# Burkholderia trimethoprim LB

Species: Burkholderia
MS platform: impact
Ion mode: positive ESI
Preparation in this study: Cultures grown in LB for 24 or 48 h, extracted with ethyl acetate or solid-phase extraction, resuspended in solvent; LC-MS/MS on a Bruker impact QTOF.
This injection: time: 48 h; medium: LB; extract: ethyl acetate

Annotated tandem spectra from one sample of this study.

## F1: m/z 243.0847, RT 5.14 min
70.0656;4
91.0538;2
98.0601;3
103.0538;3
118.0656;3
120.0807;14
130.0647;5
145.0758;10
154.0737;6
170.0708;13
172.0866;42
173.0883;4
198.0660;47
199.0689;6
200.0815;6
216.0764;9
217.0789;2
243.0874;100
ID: Best structure, with high confidence: lumichrome, Cc1cc2nc3[nH]c(=O)[nH]c(=O)c3nc2cc1C (C12H10N4O2, [M+H]+). Class: Pteridines and derivatives. Estimated probability 0.91.
Possible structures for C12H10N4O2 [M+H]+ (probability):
lumichrome, Cc1cc2nc3[nH]c(=O)[nH]c(=O)c3nc2cc1C 0.91
something else 0.09
Annotated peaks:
103.0538 C8H7+
118.0656 C8H8N+
130.0647 C9H8N+
145.0758 C9H9N2+ loss of C3H2N2O2
170.0708 C10H8N3+ loss of C2H3NO2
172.0866 C10H10N3+ loss of C2HNO2
198.0660 C11H8N3O+ loss of CH3NO
200.0815 C11H10N3O+ loss of HNCO
216.0764 C11H10N3O2+ loss of HCN
243.0874 C12H11N4O2+ (precursor)

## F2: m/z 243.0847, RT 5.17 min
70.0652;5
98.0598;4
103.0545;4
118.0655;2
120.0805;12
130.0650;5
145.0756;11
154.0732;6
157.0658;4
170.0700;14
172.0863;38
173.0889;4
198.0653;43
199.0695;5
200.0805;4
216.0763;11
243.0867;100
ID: Best structure, with high confidence: lumichrome, Cc1cc2nc3[nH]c(=O)[nH]c(=O)c3nc2cc1C (C12H10N4O2, [M+H]+). Class: Pteridines and derivatives. Estimated probability 0.91.
Possible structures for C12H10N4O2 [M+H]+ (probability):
lumichrome, Cc1cc2nc3[nH]c(=O)[nH]c(=O)c3nc2cc1C 0.91
something else 0.09
Annotated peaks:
103.0545 C8H7+
118.0655 C8H8N+
130.0650 C9H8N+
145.0756 C9H9N2+ loss of C3H2N2O2
172.0863 C10H10N3+ loss of C2HNO2
198.0653 C11H8N3O+ loss of CH3NO
216.0763 C11H10N3O2+ loss of HCN
243.0867 C12H11N4O2+ (precursor)

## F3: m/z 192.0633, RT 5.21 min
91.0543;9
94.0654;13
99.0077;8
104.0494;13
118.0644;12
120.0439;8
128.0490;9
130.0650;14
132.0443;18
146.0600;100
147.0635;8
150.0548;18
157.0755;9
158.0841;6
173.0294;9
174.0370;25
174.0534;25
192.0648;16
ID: C10H10NO3+; most likely C10H9NO3 as [M+H]+. No structure assigned. Estimated probability 0.84.
Annotated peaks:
91.0543 C7H7+
94.0654 C6H8N+ loss of C4H2O3
99.0077 C4H3O3+ loss of C6H7N
104.0494 C7H6N+ loss of C3H4O3
118.0644 C8H8N+ loss of C2H2O3
120.0439 C7H6NO+ loss of C3H4O2
128.0490 C9H6N+ loss of CH2O2 + H2O
130.0650 C9H8N+ loss of CH2O3
132.0443 C8H6NO+ loss of C2H4O2
146.0600 C9H8NO+ loss of CH2O2
150.0548 C8H8NO2+ loss of C2H2O
192.0648 C10H10NO3+ (precursor)

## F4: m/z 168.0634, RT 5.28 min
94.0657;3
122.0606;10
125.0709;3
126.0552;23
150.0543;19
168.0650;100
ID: C8H10NO3+; most likely C8H9NO3 as [M+H]+. No structure assigned. Estimated probability 0.99.
Annotated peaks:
94.0657 C6H8N+ loss of C2H2O3
122.0606 C7H8NO+ loss of CH2O2
126.0552 C6H8NO2+ loss of C2H2O
150.0543 C8H8NO2+ loss of H2O
168.0650 C8H10NO3+ (precursor)

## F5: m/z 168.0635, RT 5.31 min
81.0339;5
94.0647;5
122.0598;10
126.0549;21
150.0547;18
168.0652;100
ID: C8H10NO3+; most likely C8H9NO3 as [M+H]+. No structure assigned. Estimated probability 0.99.
Possible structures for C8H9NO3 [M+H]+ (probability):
2-acetyl-3-hydroxy-1-methylpyridin-4-one, CC(=O)c1c(O)c(=O)ccn1C 0.06
Pyridoxal, Cc1ncc(CO)c(C=O)c1O 0.05
something else 0.89
Annotated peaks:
81.0339 C5H5O+ loss of C3H5NO2
94.0647 C6H8N+ loss of C2H2O3
122.0598 C7H8NO+ loss of CH2O2
126.0549 C6H8NO2+ loss of C2H2O
150.0547 C8H8NO2+ loss of H2O
168.0652 C8H10NO3+ (precursor)

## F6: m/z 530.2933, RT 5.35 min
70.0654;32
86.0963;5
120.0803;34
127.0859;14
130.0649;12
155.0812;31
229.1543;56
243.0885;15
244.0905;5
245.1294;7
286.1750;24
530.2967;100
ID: Ion formula C27H40N5O6+; adduct and structure open. Estimated probability 1.00.
Annotated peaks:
70.0654 C4H8N+
86.0963 C5H12N+
120.0803 C8H10N+
127.0859 C6H11N2O+
130.0649 C9H8N+
155.0812 C7H11N2O2+
229.1543 C11H21N2O3+
243.0885 C14H13NO3+•
286.1750 C13H24N3O4+
530.2967 C27H40N5O6+ (precursor)

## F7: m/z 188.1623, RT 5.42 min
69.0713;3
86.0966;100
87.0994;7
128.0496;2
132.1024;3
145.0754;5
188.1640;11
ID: C10H22NO2+; most likely C10H21NO2 as [M+H]+. No structure assigned. Estimated probability 0.98.
Annotated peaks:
86.0966 C5H12N+
188.1640 C10H22NO2+ (precursor)

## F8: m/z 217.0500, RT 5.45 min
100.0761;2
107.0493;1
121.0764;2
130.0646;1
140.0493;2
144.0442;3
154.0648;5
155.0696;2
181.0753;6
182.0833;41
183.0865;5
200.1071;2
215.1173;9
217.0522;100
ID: C12H10ClN2+; most likely C12H9ClN2 as [M+H]+. No structure assigned. Estimated probability 0.91.
Possible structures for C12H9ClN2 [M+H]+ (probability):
6-chloro-1-methyl-9H-pyrido[3,4-b]indole, Cc1nccc2c1[nH]c1ccc(Cl)cc12 0.16
ClCc1nccc2c1[nH]c1ccccc12 (in silico) 0.11
7-chloro-1-methyl-9H-pyrido[3,4-b]indole, Cc1nccc2c1[nH]c1cc(Cl)ccc12 0.08
3-chloro-1-methyl-9H-pyrido[3,4-b]indole, Cc1nc(Cl)cc2c1[nH]c1ccccc12 0.03
something else 0.62
Annotated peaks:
140.0493 C10H6N+ loss of C2H4ClN
154.0648 C11H8N+ loss of CH2ClN
181.0753 C12H9N2+ loss of HCl
182.0833 C12H10N2+•
217.0522 C12H10ClN2+ (precursor)

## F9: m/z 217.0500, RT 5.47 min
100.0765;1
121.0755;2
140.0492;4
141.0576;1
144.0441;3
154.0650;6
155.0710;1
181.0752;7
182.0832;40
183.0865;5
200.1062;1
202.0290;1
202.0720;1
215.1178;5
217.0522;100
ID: C12H10ClN2+; most likely C12H9ClN2 as [M+H]+. No structure assigned. Estimated probability 0.91.
Possible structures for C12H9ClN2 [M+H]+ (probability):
6-chloro-1-methyl-9H-pyrido[3,4-b]indole, Cc1nccc2c1[nH]c1ccc(Cl)cc12 0.16
ClCc1nccc2c1[nH]c1ccccc12 (in silico) 0.11
7-chloro-1-methyl-9H-pyrido[3,4-b]indole, Cc1nccc2c1[nH]c1cc(Cl)ccc12 0.08
3-chloro-1-methyl-9H-pyrido[3,4-b]indole, Cc1nc(Cl)cc2c1[nH]c1ccccc12 0.03
something else 0.62
Annotated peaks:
140.0492 C10H6N+ loss of C2H4ClN
154.0650 C11H8N+ loss of CH2ClN
181.0752 C12H9N2+ loss of HCl
182.0832 C12H10N2+•
217.0522 C12H10ClN2+ (precursor)

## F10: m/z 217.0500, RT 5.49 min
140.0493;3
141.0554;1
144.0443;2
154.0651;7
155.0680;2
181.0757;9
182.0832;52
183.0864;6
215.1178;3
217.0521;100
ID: C12H10ClN2+; most likely C12H9ClN2 as [M+H]+. No structure assigned. Estimated probability 0.92.
Possible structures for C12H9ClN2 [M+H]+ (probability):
6-chloro-1-methyl-9H-pyrido[3,4-b]indole, Cc1nccc2c1[nH]c1ccc(Cl)cc12 0.16
ClCc1nccc2c1[nH]c1ccccc12 (in silico) 0.11
7-chloro-1-methyl-9H-pyrido[3,4-b]indole, Cc1nccc2c1[nH]c1cc(Cl)ccc12 0.08
3-chloro-1-methyl-9H-pyrido[3,4-b]indole, Cc1nc(Cl)cc2c1[nH]c1ccccc12 0.03
something else 0.62
Annotated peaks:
140.0493 C10H6N+ loss of C2H4ClN
154.0651 C11H8N+ loss of CH2ClN
181.0757 C12H9N2+ loss of HCl
182.0832 C12H10N2+•
217.0521 C12H10ClN2+ (precursor)

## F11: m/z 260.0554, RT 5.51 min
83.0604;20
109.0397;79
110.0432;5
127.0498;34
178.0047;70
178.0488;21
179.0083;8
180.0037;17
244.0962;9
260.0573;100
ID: C13H11ClN3O+; most likely C13H10ClN3O as [M+H]+. No structure assigned. Estimated probability 0.98.
Annotated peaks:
83.0604 C4H7N2+
109.0397 C5H5N2O+
178.0047 C9H5ClNO+ loss of C4H6N2
260.0573 C13H11ClN3O+ (precursor)

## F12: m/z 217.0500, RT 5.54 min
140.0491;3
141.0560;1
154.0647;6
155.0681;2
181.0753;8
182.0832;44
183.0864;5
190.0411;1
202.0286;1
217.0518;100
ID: C12H10ClN2+; most likely C12H9ClN2 as [M+H]+. No structure assigned. Estimated probability 0.93.
Possible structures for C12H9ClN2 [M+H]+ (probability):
6-chloro-1-methyl-9H-pyrido[3,4-b]indole, Cc1nccc2c1[nH]c1ccc(Cl)cc12 0.16
ClCc1nccc2c1[nH]c1ccccc12 (in silico) 0.11
7-chloro-1-methyl-9H-pyrido[3,4-b]indole, Cc1nccc2c1[nH]c1cc(Cl)ccc12 0.08
3-chloro-1-methyl-9H-pyrido[3,4-b]indole, Cc1nc(Cl)cc2c1[nH]c1ccccc12 0.03
something else 0.62
Annotated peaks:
140.0491 C10H6N+ loss of C2H4ClN
154.0647 C11H8N+ loss of CH2ClN
181.0753 C12H9N2+ loss of HCl
182.0832 C12H10N2+•
217.0518 C12H10ClN2+ (precursor)

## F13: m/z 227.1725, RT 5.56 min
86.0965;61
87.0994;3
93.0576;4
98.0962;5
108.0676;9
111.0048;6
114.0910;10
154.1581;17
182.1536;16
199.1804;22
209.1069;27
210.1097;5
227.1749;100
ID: C12H23N2O2+; most likely C12H22N2O2 as [M+H]+. No structure assigned. Estimated probability 0.95.
Possible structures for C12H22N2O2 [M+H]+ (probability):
Cyclo(L-leucyl-leucyl), CC(C)CC1NC(=O)C(CC(C)C)NC1=O 0.51
Cyclo-(Leu-Ile), CCC(C)C1N=C(O)C(CC(C)C)N=C1O 0.04
something else 0.45
Annotated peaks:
86.0965 C5H12N+
98.0962 C6H12N+
108.0676 C6H8N2+•
114.0910 C6H12NO+
154.1581 C10H20N+ loss of C2H3NO2
182.1536 C11H20NO+ loss of CH3NO
199.1804 C11H23N2O+ loss of CO
227.1749 C12H23N2O2+ (precursor)

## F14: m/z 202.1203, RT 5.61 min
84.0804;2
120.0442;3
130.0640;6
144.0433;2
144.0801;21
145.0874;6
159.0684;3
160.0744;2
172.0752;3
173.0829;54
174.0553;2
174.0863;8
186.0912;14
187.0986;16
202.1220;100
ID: C13H16NO+; most likely C13H15NO as [M+H]+. No structure assigned. Class: Quinolines and derivatives. Estimated probability 0.99.
Possible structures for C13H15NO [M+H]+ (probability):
3-methyl-2-propyl-1H-quinolin-4-one, CCCc1[nH]c2ccccc2c(=O)c1C (in silico) 0.10
2,3-diethyl-1H-quinolin-4-one, CCc1[nH]c2ccccc2c(=O)c1CC 0.07
2-butan-2-yl-1H-quinolin-4-one, CCC(C)c1cc(=O)c2ccccc2[nH]1 0.05
4-methoxy-2-propylquinoline, CCCc1cc(OC)c2ccccc2n1 0.05
something else 0.73
Annotated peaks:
120.0442 C7H6NO+ loss of C6H10
130.0640 C9H8N+ loss of C4H8O
144.0433 C9H6NO+ loss of C4H10
144.0801 C10H10N+ loss of C3H6O
145.0874 C10H11N+•
172.0752 C11H10NO+ loss of C2H6
173.0829 C11H11NO+•
186.0912 C12H12NO+ loss of CH4
187.0986 C12H13NO+•
202.1220 C13H16NO+ (precursor)

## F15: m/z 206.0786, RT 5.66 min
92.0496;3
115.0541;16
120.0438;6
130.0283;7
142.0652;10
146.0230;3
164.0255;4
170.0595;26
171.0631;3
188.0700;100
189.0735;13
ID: C11H12NO3+; most likely C11H11NO3 as [M+H]+. No structure assigned. Estimated probability 0.93.
Annotated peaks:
115.0541 C9H7+ loss of C2H5NO3
120.0438 C7H6NO+ loss of C4H6O2
142.0652 C10H8N+ loss of CH2O2 + H2O
170.0595 C11H8NO+ loss of 2 H2O
188.0700 C11H10NO2+ loss of H2O

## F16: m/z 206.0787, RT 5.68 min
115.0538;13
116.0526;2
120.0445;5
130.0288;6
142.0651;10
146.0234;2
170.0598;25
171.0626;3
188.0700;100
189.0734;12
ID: C11H12NO3+; most likely C11H11NO3 as [M+H]+. No structure assigned. Estimated probability 0.93.
Annotated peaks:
115.0538 C9H7+ loss of C2H5NO3
120.0445 C7H6NO+ loss of C4H6O2
142.0651 C10H8N+ loss of CH2O2 + H2O
170.0598 C11H8NO+ loss of 2 H2O
188.0700 C11H10NO2+ loss of H2O

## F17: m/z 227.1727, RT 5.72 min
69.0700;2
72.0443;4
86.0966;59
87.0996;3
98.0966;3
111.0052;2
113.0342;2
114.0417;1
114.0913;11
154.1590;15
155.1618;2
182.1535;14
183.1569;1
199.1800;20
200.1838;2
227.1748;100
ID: Ion formula C12H23N2O2+; adduct and structure open. Class: Carboxylic acids and derivatives. Estimated probability 1.00.
Annotated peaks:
72.0443 C3H6NO+
86.0966 C5H12N+
98.0966 C6H12N+
114.0913 C6H12NO+
154.1590 C10H20N+ loss of C2H3NO2
182.1535 C11H20NO+ loss of CH3NO
199.1800 C11H23N2O+ loss of CO
227.1748 C12H23N2O2+ (precursor)

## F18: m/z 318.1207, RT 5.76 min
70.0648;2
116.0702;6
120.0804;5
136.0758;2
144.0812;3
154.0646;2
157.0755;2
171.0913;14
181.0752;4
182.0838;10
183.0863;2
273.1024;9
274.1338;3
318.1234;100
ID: Tentative composition C19H16N3O2+. Estimated probability 0.83.
Annotated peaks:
70.0648 C4H8N+
120.0804 C8H10N+
136.0758 C8H10NO+
144.0812 C10H10N+
154.0646 C11H8N+
157.0755 C10H9N2+
171.0913 C11H11N2+
181.0752 C12H9N2+
182.0838 C12H10N2+•
273.1024 C18H13N2O+ loss of CH3NO
274.1338 C18H16N3+ loss of CO2
318.1234 C19H16N3O2+ (precursor)

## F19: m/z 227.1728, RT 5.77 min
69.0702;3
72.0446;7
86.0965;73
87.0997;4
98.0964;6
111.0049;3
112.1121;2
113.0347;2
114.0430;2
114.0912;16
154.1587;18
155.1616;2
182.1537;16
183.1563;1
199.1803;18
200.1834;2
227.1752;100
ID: Ion formula C12H23N2O2+; adduct and structure open. Class: Carboxylic acids and derivatives. Estimated probability 1.00.
Annotated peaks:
72.0446 C3H6NO+
86.0965 C5H12N+
98.0964 C6H12N+
114.0912 C6H12NO+
154.1587 C10H20N+ loss of C2H3NO2
182.1537 C11H20NO+ loss of CH3NO
199.1803 C11H23N2O+ loss of CO
227.1752 C12H23N2O2+ (precursor)

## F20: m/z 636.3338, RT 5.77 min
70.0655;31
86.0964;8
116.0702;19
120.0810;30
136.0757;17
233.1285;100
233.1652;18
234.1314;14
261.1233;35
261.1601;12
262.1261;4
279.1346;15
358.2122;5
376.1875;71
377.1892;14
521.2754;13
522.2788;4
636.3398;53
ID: C34H46N5O7+; most likely C34H45N5O7 as [M+H]+. No structure assigned. Estimated probability 0.98.
Possible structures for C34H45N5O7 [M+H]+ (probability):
CCC(C)C(NC(=O)C(N)Cc1ccccc1)C(=O)N1CCCC1C(=O)NC(Cc1ccc(O)cc1)C(=O)N1CCCC1C(=O)O (in silico) 0.07
CC(C)CC(NC(=O)C(N)Cc1ccccc1)C(=O)N1CCCC1C(=O)NC(Cc1ccc(O)cc1)C(=O)N1CCCC1C(=O)O (in silico) 0.03
something else 0.90
Annotated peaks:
70.0655 C4H8N+
86.0964 C5H12N+
116.0702 C5H10NO2+
120.0810 C8H10N+
136.0757 C8H10NO+
233.1285 C13H17N2O2+
233.1652 C14H21N2O+
261.1233 C14H17N2O3+
261.1601 C15H21N2O2+
358.2122 C20H28N3O3+
521.2754 C29H37N4O5+
636.3398 C34H46N5O7+ (precursor)

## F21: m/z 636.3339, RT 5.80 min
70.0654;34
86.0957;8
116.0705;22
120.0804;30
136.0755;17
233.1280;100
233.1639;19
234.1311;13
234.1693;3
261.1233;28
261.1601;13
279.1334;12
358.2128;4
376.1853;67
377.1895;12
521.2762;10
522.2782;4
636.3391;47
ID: C34H46N5O7+; most likely C34H45N5O7 as [M+H]+. No structure assigned. Estimated probability 0.98.
Possible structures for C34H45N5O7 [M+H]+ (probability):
CCC(C)C(NC(=O)C(N)Cc1ccccc1)C(=O)N1CCCC1C(=O)NC(Cc1ccc(O)cc1)C(=O)N1CCCC1C(=O)O (in silico) 0.07
CC(C)CC(NC(=O)C(N)Cc1ccccc1)C(=O)N1CCCC1C(=O)NC(Cc1ccc(O)cc1)C(=O)N1CCCC1C(=O)O (in silico) 0.03
something else 0.90
Annotated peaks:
70.0654 C4H8N+
86.0957 C5H12N+
116.0705 C5H10NO2+
120.0804 C8H10N+
136.0755 C8H10NO+
233.1280 C13H17N2O2+
233.1639 C14H21N2O+
261.1233 C14H17N2O3+
261.1601 C15H21N2O2+
279.1334 C14H19N2O4+
358.2128 C20H28N3O3+
376.1853 C19H26N3O5+
636.3391 C34H46N5O7+ (precursor)

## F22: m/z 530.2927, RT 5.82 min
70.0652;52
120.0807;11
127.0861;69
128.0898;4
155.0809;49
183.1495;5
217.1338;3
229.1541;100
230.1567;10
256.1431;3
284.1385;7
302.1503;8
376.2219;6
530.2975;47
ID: C27H40N5O6+; most likely C27H39N5O6 as [M+H]+. No structure assigned. Estimated probability 1.00.
Possible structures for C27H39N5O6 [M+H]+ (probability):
CCC(C)C(NC(=O)C1CCCN1C(=O)C(Cc1ccccc1)NC(=O)C1CCCN1C(=O)CN)C(=O)O 0.49
CC(C)CC(NC(=O)C1CCCN1C(=O)C(Cc1ccccc1)NC(=O)C1CCCN1C(=O)CN)C(=O)O 0.21
something else 0.30
Annotated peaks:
70.0652 C4H8N+
120.0807 C8H10N+
127.0861 C6H11N2O+
155.0809 C7H11N2O2+
183.1495 C10H19N2O+
229.1541 C11H21N2O3+
284.1385 C16H18N3O2+
302.1503 C16H20N3O3+
376.2219 C20H30N3O4+
530.2975 C27H40N5O6+ (precursor)

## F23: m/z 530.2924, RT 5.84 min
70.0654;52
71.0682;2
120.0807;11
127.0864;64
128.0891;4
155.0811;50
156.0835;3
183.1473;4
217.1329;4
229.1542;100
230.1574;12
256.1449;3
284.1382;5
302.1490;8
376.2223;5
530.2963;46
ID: C27H40N5O6+; most likely C27H39N5O6 as [M+H]+. No structure assigned. Class: Polypeptides. Estimated probability 1.00.
Possible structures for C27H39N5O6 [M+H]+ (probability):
CCC(C)C(NC(=O)C1CCCN1C(=O)C(Cc1ccccc1)NC(=O)C1CCCN1C(=O)CN)C(=O)O 0.49
CC(C)CC(NC(=O)C1CCCN1C(=O)C(Cc1ccccc1)NC(=O)C1CCCN1C(=O)CN)C(=O)O 0.21
something else 0.30
Annotated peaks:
70.0654 C4H8N+
120.0807 C8H10N+
127.0864 C6H11N2O+
155.0811 C7H11N2O2+
229.1542 C11H21N2O3+
284.1382 C16H18N3O2+
302.1490 C16H20N3O3+
376.2223 C20H30N3O4+
530.2963 C27H40N5O6+ (precursor)

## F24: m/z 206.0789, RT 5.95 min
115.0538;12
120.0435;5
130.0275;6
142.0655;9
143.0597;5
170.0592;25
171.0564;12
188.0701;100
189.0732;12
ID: C11H12NO3+; most likely C11H11NO3 as [M+H]+. No structure assigned. Estimated probability 0.92.
Annotated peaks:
115.0538 C9H7+ loss of C2H5NO3
120.0435 C7H6NO+ loss of C4H6O2
142.0655 C10H8N+ loss of CH2O2 + H2O
170.0592 C11H8NO+ loss of 2 H2O
188.0701 C11H10NO2+ loss of H2O

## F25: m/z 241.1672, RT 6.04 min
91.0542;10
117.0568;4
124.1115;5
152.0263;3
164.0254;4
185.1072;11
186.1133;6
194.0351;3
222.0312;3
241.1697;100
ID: Ion formula C16H21N2+; adduct and structure open. Estimated probability 0.99.
Annotated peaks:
91.0542 C7H7+
117.0568 C8H7N+•
124.1115 C8H14N+
185.1072 C12H13N2+ loss of C4H8
241.1697 C16H21N2+ (precursor)

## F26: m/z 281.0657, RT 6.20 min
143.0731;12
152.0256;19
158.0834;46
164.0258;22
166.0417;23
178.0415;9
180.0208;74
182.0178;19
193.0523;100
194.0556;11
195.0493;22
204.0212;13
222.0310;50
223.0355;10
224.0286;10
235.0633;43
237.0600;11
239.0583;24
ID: C13H14ClN2O3+; most likely C13H13ClN2O3 as [M+H]+. No structure assigned. Class: Carboxylic acids and derivatives. Estimated probability 0.97.
Annotated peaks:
143.0731 C10H9N+•
152.0256 C8H7ClN+
158.0834 C10H10N2+•
164.0258 C9H7ClN+
166.0417 C9H9ClN+
178.0415 C10H9ClN+
180.0208 C9H7ClNO+
193.0523 C10H10ClN2+ loss of C3H4O3
204.0212 C11H7ClNO+ loss of C2H7NO2
222.0310 C11H9ClNO2+ loss of C2H5NO
235.0633 C12H12ClN2O+ loss of CH2O2
239.0583 C11H12ClN2O2+ loss of C2H2O

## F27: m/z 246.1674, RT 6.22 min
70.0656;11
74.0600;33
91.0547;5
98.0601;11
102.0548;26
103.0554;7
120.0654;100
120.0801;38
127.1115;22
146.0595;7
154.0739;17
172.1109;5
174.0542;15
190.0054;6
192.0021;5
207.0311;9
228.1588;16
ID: Ion formula C12H24NO4+; adduct and structure open. Class: Carboxylic acids and derivatives. Estimated probability 1.00.
Annotated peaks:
70.0656 C4H8N+
74.0600 C3H8NO+
91.0547 C7H7+
98.0601 C5H8NO+
102.0548 C4H8NO2+
120.0654 C4H10NO3+
120.0801 C8H10N+
127.1115 C8H15O+
228.1588 C12H22NO3+ loss of H2O

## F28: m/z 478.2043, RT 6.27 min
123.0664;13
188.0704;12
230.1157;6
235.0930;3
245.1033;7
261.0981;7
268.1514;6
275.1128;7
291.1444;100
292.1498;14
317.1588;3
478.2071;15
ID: Not annotated.

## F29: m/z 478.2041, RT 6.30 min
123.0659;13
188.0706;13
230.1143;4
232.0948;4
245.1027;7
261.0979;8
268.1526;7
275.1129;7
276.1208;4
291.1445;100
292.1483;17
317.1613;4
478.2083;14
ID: Not annotated.
